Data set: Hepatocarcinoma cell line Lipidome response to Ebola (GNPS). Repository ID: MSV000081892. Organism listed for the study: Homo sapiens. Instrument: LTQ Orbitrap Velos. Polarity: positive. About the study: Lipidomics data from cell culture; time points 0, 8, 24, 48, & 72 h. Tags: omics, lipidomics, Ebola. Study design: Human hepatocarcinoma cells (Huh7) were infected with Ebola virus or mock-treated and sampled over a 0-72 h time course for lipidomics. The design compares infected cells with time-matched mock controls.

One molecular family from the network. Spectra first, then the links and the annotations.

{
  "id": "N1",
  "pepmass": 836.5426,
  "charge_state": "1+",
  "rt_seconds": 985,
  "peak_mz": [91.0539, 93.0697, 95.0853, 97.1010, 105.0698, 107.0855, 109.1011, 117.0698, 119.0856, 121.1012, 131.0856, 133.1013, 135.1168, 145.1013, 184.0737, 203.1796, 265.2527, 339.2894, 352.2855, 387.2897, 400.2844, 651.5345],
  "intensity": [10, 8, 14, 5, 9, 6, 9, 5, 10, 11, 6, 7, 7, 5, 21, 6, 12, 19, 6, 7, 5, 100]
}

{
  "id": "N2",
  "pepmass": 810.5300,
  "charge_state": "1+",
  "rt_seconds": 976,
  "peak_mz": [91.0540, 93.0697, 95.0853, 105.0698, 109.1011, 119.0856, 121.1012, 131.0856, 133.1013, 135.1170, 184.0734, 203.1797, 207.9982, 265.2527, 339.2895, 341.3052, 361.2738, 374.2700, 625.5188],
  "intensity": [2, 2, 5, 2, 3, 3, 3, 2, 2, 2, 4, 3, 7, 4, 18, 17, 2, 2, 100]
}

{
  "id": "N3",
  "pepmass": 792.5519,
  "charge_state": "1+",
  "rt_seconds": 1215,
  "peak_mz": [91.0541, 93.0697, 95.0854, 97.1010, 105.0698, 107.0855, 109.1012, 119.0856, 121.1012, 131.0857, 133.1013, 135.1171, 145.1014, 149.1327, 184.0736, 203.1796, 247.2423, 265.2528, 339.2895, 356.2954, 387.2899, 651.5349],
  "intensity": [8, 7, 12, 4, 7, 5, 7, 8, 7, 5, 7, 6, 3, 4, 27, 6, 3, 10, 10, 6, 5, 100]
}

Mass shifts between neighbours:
N3 to N1: +43.9907, +CO2
N2 to N1: +26.0126, +C2H2

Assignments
N1: Assigned ions: 339.2894 C21H39O3+, 265.2527 C18H33O+, 121.1012 C9H13+, 119.0856 C9H11+, 95.0853 C7H11+, 91.0539 C7H7+. PS 40:6, C46H78NO10P, [M+H]+; phosphatidylserine by its class-specific fragments. Only the total of carbons and double bonds is known.
N3: Ion formula C45H79NO8P+; adduct and structure open. Likely class: Glycerophospholipids.
N2: Ion formula C44H77NO10P+; adduct and structure open. Likely class: Glycerophospholipids.
